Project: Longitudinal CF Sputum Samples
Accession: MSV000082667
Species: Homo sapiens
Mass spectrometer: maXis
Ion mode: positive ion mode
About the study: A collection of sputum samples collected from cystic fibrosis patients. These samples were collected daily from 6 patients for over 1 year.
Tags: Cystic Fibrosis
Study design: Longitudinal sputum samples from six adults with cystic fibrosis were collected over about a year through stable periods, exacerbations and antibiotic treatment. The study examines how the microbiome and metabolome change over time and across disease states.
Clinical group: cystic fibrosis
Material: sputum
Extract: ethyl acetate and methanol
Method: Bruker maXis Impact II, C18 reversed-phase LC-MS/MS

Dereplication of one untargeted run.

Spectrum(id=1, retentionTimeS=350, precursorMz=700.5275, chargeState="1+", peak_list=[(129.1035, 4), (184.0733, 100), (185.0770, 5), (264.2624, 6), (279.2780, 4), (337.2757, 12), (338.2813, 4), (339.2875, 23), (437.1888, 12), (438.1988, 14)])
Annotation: Ion formula probably C39H75NO7P+. Class: Glycerophospholipids. (p = 0.75)

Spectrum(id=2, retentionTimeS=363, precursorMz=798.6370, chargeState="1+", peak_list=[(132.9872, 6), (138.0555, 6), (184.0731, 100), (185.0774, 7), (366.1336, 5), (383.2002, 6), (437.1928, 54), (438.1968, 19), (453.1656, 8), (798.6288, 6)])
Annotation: Lipid: PC O-38:3 (C46H88NO7P, [M+H]+).

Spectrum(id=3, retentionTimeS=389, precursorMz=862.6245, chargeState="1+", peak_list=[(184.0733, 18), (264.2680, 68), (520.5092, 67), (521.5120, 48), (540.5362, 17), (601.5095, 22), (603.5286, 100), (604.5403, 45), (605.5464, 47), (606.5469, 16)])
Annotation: Likely formula C46H87NO13 ([M+H]+, ion C46H88NO13+). Class: Sphingolipids. (p = 0.95)

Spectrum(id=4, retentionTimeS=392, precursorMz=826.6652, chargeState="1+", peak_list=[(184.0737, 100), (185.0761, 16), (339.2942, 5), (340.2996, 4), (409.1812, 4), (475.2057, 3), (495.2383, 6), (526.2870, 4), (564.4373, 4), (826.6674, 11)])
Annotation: Level 3: PC O-40:3 | C48H92NO7P | [M+H]+. Only the total of carbons and double bonds is known.

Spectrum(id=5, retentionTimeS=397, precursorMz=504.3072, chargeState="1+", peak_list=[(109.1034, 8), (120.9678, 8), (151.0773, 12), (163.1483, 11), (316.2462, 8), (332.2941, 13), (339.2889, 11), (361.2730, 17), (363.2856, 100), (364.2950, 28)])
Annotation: lysophosphatidylethanolamine; LPE 20:3; C25H46NO7P; [M+H]+.

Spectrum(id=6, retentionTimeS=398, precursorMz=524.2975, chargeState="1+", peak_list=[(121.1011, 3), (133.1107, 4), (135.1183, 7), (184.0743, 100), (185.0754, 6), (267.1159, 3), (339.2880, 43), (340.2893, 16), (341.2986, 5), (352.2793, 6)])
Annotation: Lipid LPS 18:1 (C24H46NO9P, [M+H]+); chains and positions are not fixed. (p = 0.94)

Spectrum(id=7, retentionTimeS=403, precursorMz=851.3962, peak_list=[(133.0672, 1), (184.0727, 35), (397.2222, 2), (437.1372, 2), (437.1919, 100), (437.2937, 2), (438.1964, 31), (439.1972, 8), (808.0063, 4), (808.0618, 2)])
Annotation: Unassigned.

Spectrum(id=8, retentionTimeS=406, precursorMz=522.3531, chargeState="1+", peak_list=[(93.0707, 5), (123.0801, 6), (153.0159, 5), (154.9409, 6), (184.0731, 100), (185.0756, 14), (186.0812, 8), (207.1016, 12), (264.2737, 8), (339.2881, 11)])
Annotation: Ion formula C26H53NO7P+; adduct and structure open. Class: Glycerophospholipids. (p = 0.97)

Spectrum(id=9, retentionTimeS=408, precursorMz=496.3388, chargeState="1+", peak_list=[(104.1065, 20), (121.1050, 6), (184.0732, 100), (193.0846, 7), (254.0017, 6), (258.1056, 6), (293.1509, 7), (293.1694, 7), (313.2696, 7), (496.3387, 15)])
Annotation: lysophosphatidylcholine; LPC 16:0; C24H50NO7P; [M+H]+.

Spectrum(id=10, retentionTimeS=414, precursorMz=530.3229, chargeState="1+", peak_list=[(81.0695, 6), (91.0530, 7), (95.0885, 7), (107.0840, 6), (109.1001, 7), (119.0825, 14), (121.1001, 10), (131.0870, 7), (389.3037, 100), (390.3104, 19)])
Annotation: Fragments are those of a lysophosphatidylethanolamine. Mass fits LPE 22:4, C27H48NO7P, as [M+H]+.

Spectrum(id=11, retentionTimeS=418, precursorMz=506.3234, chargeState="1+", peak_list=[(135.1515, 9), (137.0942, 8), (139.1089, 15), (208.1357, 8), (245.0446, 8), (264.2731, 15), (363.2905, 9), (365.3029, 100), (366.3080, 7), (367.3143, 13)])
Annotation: Fragments are those of a lysophosphatidylethanolamine. Mass fits LPE 20:2, C25H48NO7P, as [M+H]+. The chain is known only by its carbons and double bonds.

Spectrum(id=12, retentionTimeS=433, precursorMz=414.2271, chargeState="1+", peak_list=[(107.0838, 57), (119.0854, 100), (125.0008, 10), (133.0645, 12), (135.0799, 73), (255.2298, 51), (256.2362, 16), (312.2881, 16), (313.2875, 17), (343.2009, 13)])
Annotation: Ion formula C24H32NO5+; adduct and structure open. (p = 0.93)

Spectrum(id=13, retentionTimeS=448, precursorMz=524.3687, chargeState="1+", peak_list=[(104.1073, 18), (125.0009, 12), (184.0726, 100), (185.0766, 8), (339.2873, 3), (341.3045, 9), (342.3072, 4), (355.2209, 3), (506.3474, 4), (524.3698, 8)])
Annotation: Fragments are those of a lysophosphatidylcholine. Mass fits LPC 18:0, C26H54NO7P, as [M+H]+.

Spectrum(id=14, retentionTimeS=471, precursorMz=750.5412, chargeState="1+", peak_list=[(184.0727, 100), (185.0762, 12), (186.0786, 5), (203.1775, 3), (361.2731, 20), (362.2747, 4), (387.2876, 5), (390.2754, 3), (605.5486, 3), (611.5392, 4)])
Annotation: Ion formula C43H77NO7P+; adduct and structure open. Class: Glycerophospholipids. (p = 0.96)

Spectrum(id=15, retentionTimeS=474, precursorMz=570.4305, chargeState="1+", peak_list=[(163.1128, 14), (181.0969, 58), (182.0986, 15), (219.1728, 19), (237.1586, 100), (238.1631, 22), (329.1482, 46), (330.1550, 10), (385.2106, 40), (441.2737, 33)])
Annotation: Ion formula probably C34H56N3O4+. This ion alone may not settle the call. (p = 0.57)

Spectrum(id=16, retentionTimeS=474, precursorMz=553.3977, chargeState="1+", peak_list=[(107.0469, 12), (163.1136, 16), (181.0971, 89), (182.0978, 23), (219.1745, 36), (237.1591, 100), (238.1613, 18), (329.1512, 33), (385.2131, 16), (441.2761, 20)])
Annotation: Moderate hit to Antioxidant 1024, CC(C)(C)c1cc(CCC(=O)NNC(=O)CCc2cc(C(C)(C)C)c(O)c(C(C)(C)C)c2)cc(C(C)(C)C)c1O; C34H52N2O4 as [M+H]+. The formula is firmer than the structure.

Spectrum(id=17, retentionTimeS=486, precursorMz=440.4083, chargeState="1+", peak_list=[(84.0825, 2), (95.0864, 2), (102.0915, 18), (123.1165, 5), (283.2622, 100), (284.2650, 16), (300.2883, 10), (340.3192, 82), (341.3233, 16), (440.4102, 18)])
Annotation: Likely formula C27H53NO3 ([M+H]+, ion C27H54NO3+). Class: Fatty Acyls. (p = 0.97).
Structure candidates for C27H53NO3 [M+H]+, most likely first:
  0.21 CCCCCCCCCCCCCCCC(=O)OCCN1C(C)(C)CC(O)CC1(C)C (in silico)
  0.79 other

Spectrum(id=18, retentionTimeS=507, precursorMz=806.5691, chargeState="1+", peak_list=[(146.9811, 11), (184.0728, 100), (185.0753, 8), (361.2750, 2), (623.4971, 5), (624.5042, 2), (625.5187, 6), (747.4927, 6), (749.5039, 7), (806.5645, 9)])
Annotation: Likely formula C46H80NO8P ([M+H]+, ion C46H81NO8P+). Class: Glycerophospholipids. (p = 0.94)

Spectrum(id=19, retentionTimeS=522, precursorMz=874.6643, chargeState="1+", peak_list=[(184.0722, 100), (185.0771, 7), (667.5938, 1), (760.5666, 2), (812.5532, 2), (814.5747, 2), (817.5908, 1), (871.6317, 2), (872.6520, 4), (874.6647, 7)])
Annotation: Level 3: PC O-44:7 | C52H92NO7P | [M+H]+.

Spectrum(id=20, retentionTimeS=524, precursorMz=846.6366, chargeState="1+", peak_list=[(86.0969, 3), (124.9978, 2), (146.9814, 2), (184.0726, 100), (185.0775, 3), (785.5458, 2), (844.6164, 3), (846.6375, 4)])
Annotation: Likely formula C50H88NO7P ([M+H]+, ion C50H89NO7P+). Class: Glycerophospholipids. (p = 0.99)

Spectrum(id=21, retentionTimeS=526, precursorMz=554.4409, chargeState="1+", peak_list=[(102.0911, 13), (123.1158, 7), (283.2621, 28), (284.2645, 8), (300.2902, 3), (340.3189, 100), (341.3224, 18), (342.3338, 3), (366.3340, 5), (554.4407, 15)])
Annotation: Ion formula C32H60NO6+; adduct and structure open. Class: Fatty Acyls. (p = 0.96)

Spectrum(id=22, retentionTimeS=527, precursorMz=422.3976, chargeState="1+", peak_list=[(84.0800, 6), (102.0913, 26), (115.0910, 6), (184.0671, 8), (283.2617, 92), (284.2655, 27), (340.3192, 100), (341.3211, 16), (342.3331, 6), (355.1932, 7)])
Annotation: Ion formula C27H52NO2+; adduct and structure open. (p = 0.96)

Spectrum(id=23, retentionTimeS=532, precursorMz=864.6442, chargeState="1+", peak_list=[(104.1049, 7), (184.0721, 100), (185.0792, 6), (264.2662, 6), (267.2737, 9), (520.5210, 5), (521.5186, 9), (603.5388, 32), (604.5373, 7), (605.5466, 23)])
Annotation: Lipid PC 42:5 (C50H90NO8P, [M+H]+); chains and positions are not fixed. (p = 0.91)

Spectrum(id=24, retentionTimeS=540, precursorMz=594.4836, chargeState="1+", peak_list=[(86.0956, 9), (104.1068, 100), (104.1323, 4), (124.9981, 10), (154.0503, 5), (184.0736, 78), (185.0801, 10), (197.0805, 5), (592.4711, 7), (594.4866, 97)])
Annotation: Likely formula C32H68NO6P ([M+H]+, ion C32H69NO6P+). Class: Glycerophospholipids. (p = 0.95)

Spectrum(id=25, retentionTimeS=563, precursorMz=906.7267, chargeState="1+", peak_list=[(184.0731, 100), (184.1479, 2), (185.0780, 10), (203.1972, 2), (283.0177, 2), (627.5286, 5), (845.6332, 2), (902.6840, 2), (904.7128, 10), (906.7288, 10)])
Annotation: Likely formula C54H100NO7P ([M+H]+, ion C54H101NO7P+). Class: Glycerophospholipids. (p = 0.91)

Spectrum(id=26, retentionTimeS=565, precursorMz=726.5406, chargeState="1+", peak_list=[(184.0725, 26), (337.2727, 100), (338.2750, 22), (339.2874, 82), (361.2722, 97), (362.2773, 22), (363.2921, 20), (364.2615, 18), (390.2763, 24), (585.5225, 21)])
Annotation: Ion formula C41H77NO7P+; adduct and structure open. Class: Glycerophospholipids. (p = 0.99)

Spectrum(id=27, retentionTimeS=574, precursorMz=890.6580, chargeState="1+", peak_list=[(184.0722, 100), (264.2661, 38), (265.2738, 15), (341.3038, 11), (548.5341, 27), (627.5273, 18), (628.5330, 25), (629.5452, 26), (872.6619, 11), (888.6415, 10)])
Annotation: Lipid: PC 44:6 (C52H92NO8P, [M+H]+).

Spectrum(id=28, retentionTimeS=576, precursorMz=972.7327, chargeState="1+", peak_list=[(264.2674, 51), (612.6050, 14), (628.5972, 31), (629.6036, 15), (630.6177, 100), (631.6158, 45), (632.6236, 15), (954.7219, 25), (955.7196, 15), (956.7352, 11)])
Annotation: Likely formula C54H101NO13 ([M+H]+, ion C54H102NO13+). Class: Sphingolipids. (p = 0.96)

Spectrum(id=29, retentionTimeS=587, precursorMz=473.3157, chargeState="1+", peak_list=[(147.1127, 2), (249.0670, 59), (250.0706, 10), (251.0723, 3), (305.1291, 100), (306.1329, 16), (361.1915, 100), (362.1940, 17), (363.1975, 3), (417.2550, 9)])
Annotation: Likely formula C29H45O3P ([M+H]+, ion C29H46O3P+). Class: Benzene and substituted derivatives. (p = 0.93).
Structure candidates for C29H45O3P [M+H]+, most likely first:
  0.25 CC(C)(C)c1ccc(OP(C)(=O)Oc2ccc(C(C)(C)C)cc2C(C)(C)C)c(C(C)(C)C)c1
  0.14 bis(2,4-ditert-butylphenyl) methyl phosphite, COP(Oc1ccc(C(C)(C)C)cc1C(C)(C)C)Oc1ccc(C(C)(C)C)cc1C(C)(C)C
  0.11 Cc1cc(C(C)(C)C)c(OP(O)Oc2ccc(C(C)(C)C)cc2C(C)(C)C)c(C(C)(C)C)c1
  0.50 other

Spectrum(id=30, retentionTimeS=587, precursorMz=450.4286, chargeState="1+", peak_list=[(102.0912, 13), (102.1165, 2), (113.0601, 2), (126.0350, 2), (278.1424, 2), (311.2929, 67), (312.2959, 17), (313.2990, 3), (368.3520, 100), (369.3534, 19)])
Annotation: Ion formula C29H56NO2+; adduct and structure open. (p = 0.97)

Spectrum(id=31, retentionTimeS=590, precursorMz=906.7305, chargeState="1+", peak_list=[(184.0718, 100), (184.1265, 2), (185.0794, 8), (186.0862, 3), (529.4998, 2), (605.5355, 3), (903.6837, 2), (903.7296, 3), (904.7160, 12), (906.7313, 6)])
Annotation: Likely formula C54H100NO7P ([M+H]+, ion C54H101NO7P+). Class: Glycerophospholipids. (p = 0.91)

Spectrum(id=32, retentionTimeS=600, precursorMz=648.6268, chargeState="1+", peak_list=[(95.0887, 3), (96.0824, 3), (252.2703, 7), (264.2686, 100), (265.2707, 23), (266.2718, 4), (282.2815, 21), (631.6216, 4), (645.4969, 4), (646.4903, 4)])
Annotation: Cer 18:1;O2/24:1, C42H81NO3, [M+H]+; ceramide by its class-specific fragments.

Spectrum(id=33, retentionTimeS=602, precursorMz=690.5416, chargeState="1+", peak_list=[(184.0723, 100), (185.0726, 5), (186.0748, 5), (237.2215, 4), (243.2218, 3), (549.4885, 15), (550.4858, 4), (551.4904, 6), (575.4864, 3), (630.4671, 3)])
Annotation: Level 3: PC O-30:1 | C38H76NO7P | [M+H]+. Only the total of carbons and double bonds is known.

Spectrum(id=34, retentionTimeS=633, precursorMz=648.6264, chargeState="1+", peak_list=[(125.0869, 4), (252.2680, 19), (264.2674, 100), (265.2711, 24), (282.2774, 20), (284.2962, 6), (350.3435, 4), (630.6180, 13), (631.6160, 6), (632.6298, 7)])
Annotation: ceramide; Cer 18:1;O2/24:1; C42H81NO3; [M+H]+.

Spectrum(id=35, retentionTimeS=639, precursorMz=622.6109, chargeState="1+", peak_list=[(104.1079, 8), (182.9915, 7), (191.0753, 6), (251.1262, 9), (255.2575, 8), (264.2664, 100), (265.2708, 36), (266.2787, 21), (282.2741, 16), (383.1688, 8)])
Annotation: Lipid Cer 40:1;O2 (C40H79NO3, [M+H]+); chains and positions are not fixed. (p = 0.90)

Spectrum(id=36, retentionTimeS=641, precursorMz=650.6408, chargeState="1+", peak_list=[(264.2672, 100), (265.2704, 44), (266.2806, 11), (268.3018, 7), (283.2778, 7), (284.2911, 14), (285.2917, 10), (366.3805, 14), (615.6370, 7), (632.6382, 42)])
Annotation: [M+H]+ of Cer 18:1;O2/24:0, C42H83NO3 (rule-based lipid annotation).

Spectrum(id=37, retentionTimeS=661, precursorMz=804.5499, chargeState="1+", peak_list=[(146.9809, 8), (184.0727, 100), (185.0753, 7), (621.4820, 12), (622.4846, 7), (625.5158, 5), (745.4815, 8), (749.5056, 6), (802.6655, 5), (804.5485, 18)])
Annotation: Ion formula C44H80NNaO8P+; adduct and structure open. Class: Glycerophospholipids. (p = 0.98)

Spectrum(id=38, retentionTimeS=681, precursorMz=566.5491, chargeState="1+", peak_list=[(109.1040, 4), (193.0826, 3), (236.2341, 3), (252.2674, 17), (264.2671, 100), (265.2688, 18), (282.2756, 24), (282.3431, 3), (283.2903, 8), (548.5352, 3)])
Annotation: Cer 18:1;O2/18:0, C36H71NO3, [M+H]+; ceramide by its class-specific fragments.
